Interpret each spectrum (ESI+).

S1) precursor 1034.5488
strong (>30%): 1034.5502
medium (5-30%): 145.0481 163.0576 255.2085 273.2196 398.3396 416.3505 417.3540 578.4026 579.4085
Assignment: The ion is C50H84NO21+. Likely class: Steroids and steroid derivatives. tR 3.2 min.
Annotated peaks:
- 145.0481: C6H9O4+
- 163.0576: C6H11O5+
- 255.2085: C19H27+
- 273.2196: C19H29O+
- 398.3396: C27H44NO+
- 416.3505: C27H46NO2+
- 578.4026: C33H56NO7+
- 1034.5502: C50H84NO21+ precursor

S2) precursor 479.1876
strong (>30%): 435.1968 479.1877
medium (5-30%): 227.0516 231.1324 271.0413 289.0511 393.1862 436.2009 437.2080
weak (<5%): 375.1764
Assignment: C22H32NaO10+; most likely C22H32O10 as [M+Na]+. No structure assigned. tR 3.3 min.
Ranked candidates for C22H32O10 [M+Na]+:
- CC1=CC(=O)CC(C)(C)C1C=CC(C)OC1OC(COC(=O)CC(=O)O)C(O)C(O)C1O (in silico): 19%
- none of these: 81%
Annotated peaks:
- 231.1324: C13H20NaO2+
- 435.1968: C21H32NaO8+ loss of CO2
- 479.1877: C22H32NaO10+ precursor

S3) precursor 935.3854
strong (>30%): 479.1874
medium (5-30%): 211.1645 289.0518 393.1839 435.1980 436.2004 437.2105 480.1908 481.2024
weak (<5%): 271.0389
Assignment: The ion is C44H64NaO20+. tR 3.3 min.
Annotated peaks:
- 211.1645: C11H24NaO2+
- 271.0389: C9H12NaO8+

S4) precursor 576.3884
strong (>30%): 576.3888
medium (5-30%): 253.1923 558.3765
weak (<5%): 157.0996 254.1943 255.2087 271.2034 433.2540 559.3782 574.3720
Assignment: The ion is C33H54NO7+. Likely class: Steroids and steroid derivatives. tR 3.4 min.
Annotated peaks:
- 157.0996: C12H13+
- 253.1923: C19H25+
- 255.2087: C19H27+
- 271.2034: C19H27O+
- 433.2540: C25H37O6+
- 558.3765: C33H52NO6+ loss of H2O
- 576.3888: C33H54NO7+ precursor

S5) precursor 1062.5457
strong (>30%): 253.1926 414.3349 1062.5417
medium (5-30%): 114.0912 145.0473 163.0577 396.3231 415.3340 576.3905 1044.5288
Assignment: C51H84NO22+; most likely C51H83NO22 as [M+H]+. No structure assigned. Likely class: Steroids and steroid derivatives. tR 3.4 min.
Ranked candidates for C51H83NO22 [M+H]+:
- CC1CCC2(NC1)OC1CC3C4CC=C5CC(OC6OC(CO)C(OC7OC(CO)C(O)C(OC8OC(CO)C(O)C(O)C8O)C7OC7OC(CO)C(O)C(O)C7O)C(O)C6O)CCC5(C)C4CCC3(C)C1C2C (in silico): 11%
- none of these: 89%
Annotated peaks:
- 114.0912: C6H12NO+
- 145.0473: C6H9O4+
- 163.0577: C6H11O5+
- 253.1926: C19H25+
- 396.3231: C27H42NO+
- 414.3349: C27H44NO2+
- 415.3340: C31H43+
- 1044.5288: C51H82NO21+ loss of H2O
- 1062.5417: C51H84NO22+ precursor

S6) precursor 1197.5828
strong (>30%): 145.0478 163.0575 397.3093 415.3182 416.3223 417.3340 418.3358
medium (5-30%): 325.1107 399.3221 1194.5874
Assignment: The ion is C56H93O27+. Likely class: Steroids and steroid derivatives. tR 3.4 min.
Annotated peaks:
- 145.0478: C6H9O4+
- 325.1107: C12H21O10+
- 397.3093: C27H41O2+
- 399.3221: C27H43O2+
- 415.3182: C27H43O3+
- 417.3340: C27H45O3+

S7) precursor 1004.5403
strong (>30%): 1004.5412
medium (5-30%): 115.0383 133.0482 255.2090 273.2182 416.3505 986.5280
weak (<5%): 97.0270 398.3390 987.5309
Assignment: C49H82NO20+; most likely C49H81NO20 as [M+H]+. No structure assigned. tR 3.5 min.
Annotated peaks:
- 97.0270: C5H5O2+
- 115.0383: C5H7O3+
- 133.0482: C5H9O4+
- 255.2090: C19H27+
- 273.2182: C19H29O+
- 398.3390: C27H44NO+
- 416.3505: C27H46NO2+
- 986.5280: C49H80NO19+ loss of H2O
- 987.5309: C49H81NO19+•
- 1004.5412: C49H82NO20+ precursor

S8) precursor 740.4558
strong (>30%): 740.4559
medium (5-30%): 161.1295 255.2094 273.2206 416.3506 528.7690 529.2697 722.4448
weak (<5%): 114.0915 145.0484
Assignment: C39H66NO12+; most likely C39H65NO12 as [M+H]+. No structure assigned. tR 3.5 min.
Ranked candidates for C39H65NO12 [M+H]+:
- gamma-Tomatine, CC1CCC2(NC1)OC1CC3C4CCC5CC(OC6OC(CO)C(OC7OC(CO)C(O)C(O)C7O)C(O)C6O)CCC5(C)C4CCC3(C)C1C2C: 16%
- CC1CCC2(NC1)OC1CC3C4CCC5CC(OC6OC(CO)C(O)C(O)C6OC6OC(CO)C(O)C(O)C6O)CCC5(C)C4CCC3(C)C1C2C (in silico): 5%
- CC1CCC2(NC1)OC1CC3C4CCC5CC(OC6OC(CO)C(O)C(OC7OC(CO)C(O)C(O)C7O)C6O)CCC5(C)C4CCC3(C)C1C2C (in silico): 4%
- none of these: 75%
Annotated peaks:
- 145.0484: C6H9O4+
- 255.2094: C19H27+
- 273.2206: C19H29O+
- 416.3506: C27H46NO2+
- 722.4448: C39H64NO11+ loss of H2O
- 740.4559: C39H66NO12+ precursor

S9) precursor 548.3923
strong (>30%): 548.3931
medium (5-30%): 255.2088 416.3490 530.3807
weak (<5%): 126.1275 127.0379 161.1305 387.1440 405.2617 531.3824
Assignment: Tentative composition C32H54NO6+. Likely class: Steroids and steroid derivatives. tR 3.6 min.
Annotated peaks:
- 126.1275: C8H16N+
- 127.0379: C6H7O3+
- 161.1305: C12H17+
- 255.2088: C19H27+
- 405.2617: C24H37O5+
- 416.3490: C27H46NO2+
- 530.3807: C32H52NO5+ loss of H2O
- 548.3931: C32H54NO6+ precursor

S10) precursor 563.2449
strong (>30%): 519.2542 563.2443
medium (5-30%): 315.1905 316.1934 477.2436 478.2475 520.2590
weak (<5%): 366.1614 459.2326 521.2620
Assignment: C27H40NaO11+; most likely C27H40O11 as [M+Na]+. No structure assigned. tR 3.8 min.
Annotated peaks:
- 315.1905: C18H28NaO3+
- 519.2542: C26H40NaO9+ loss of CO2
- 563.2443: C27H40NaO11+ precursor

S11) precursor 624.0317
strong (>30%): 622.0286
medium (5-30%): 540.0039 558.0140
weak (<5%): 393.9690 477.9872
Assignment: No confident match or formula. tR 4.0 min.

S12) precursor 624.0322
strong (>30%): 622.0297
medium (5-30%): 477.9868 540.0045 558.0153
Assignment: Not annotated. tR 5.2 min.

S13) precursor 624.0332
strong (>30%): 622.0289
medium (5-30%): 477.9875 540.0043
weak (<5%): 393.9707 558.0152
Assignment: Unknown. tR 5.4 min.

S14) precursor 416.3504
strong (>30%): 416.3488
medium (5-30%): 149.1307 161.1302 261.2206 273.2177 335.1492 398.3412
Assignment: The ion is C27H46NO2+. Likely class: Steroids and steroid derivatives. tR 5.5 min.
Annotated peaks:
- 149.1307: C11H17+
- 161.1302: C12H17+
- 261.2206: C18H29O+
- 273.2177: C19H29O+
- 416.3488: C27H46NO2+ precursor

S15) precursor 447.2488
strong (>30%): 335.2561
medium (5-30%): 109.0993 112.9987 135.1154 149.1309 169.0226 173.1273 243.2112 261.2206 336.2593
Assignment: C22H40O7P+; most likely C22H39O7P as [M+H]+. No structure assigned. tR 5.7 min.
Ranked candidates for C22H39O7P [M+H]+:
- CCC=CCC=CCC=CCCCCCCCC(=O)OCC(O)COP(=O)(O)OC (in silico): 20%
- CCC=CCC=CCC=CCCCCCCCC(=O)OC(CO)COP(=O)(O)OC (in silico): 3%
- none of these: 77%
Annotated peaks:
- 109.0993: C8H13+
- 112.9987: CH6O4P+
- 135.1154: C10H15+
- 149.1309: C11H17+
- 261.2206: C18H29O+
- 335.2561: C21H35O3+

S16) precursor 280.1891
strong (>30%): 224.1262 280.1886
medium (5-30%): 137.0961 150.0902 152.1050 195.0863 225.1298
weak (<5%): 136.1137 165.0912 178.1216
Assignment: C16H26NO3+; most likely C16H25NO3 as [M+H]+. No structure assigned. tR 5.8 min.
Annotated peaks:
- 150.0902: C9H12NO+
- 152.1050: C9H14NO+
- 178.1216: C11H16NO+
- 224.1262: C12H18NO3+ loss of C4H8
- 280.1886: C16H26NO3+ precursor

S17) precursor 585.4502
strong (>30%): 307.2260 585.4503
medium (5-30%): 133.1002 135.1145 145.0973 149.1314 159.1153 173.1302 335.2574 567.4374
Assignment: The ion is C37H61O5+. Likely class: Glycerolipids. tR 7.8 min.
Annotated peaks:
- 133.1002: C10H13+
- 149.1314: C11H17+
- 159.1153: C12H15+
- 173.1302: C13H17+
- 307.2260: C19H31O3+
- 335.2574: C21H35O3+
- 567.4374: C37H59O4+ loss of H2O
- 585.4503: C37H61O5+ precursor

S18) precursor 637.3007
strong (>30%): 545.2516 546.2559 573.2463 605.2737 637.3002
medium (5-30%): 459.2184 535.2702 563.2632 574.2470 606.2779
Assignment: C37H41N4O6+; most likely C37H40N4O6 as [M+H]+. No structure assigned. Likely class: Tetrapyrroles and derivatives. tR 8.3 min.
Ranked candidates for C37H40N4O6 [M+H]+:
- C=Cc1c(C)c2cc3[nH]c(cc4nc(c(CC(=O)OC)c5nc(cc1[nH]2)C(C)=C5C(=O)OC)C(CCC(=O)OC)C4C)c(C)c3C=C: 33%
- C=Cc1cc2cc3[nH]c(cc4nc(cc5nc(cc1[nH]2)C(C)=C5CCC(=O)OC)C(CCC(=O)OC)=C4C)c(C)c3CCC(=O)OC: 3%
- none of these: 64%
Annotated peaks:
- 459.2184: C23H31N4O6+
- 535.2702: C35H37NO4+•
- 545.2516: C34H33N4O3+ loss of C3H8O3
- 563.2632: C34H35N4O4+ loss of C3H6O2
- 573.2463: C35H33N4O4+ loss of C2H8O2
- 605.2737: C36H37N4O5+ loss of CH4O
- 637.3002: C37H41N4O6+ precursor

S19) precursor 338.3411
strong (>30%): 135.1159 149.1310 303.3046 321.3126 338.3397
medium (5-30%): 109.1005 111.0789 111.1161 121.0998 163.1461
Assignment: Lipid FA 22:1 amide (C22H43NO, [M+H]+), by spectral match. tR 8.6 min.
Annotated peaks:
- 109.1005: C8H13+
- 111.1161: C8H15+
- 121.0998: C9H13+
- 135.1159: C10H15+
- 149.1310: C11H17+
- 163.1461: C12H19+
- 321.3126: C22H41O+ loss of NH3
- 338.3397: C22H44NO+ precursor

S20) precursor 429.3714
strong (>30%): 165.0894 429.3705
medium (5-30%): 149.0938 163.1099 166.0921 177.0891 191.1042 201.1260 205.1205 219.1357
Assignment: The ion is C29H49O2+. Likely class: Prenol lipids. tR 9.2 min.
Annotated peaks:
- 149.0938: C10H13O+
- 163.1099: C11H15O+
- 165.0894: C10H13O2+
- 177.0891: C11H13O2+
- 191.1042: C12H15O2+
- 201.1260: C14H17O+
- 205.1205: C13H17O2+
- 219.1357: C14H19O2+
- 429.3705: C29H49O2+ precursor

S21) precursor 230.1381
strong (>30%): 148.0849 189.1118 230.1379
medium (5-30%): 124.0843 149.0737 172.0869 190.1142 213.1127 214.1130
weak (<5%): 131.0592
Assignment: The ion is C12H16N5+. tR 12.2 min.
Annotated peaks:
- 131.0592: C8H7N2+ loss of C4H9N3
- 148.0849: C8H10N3+ loss of C4H6N2
- 189.1118: C10H13N4+ loss of C2H3N
- 213.1127: C12H13N4+ loss of NH3
- 230.1379: C12H16N5+ precursor

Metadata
Organism or sample type: Solanum lycopersicum
Mass spectrometer: maXis
Study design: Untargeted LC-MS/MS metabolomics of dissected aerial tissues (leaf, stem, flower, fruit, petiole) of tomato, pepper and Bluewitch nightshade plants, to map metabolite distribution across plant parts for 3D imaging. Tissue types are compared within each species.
Method: maXis QTOF, C18, positive mode
Material: petiole
Study: 3D Nightshade MaXis
MassIVE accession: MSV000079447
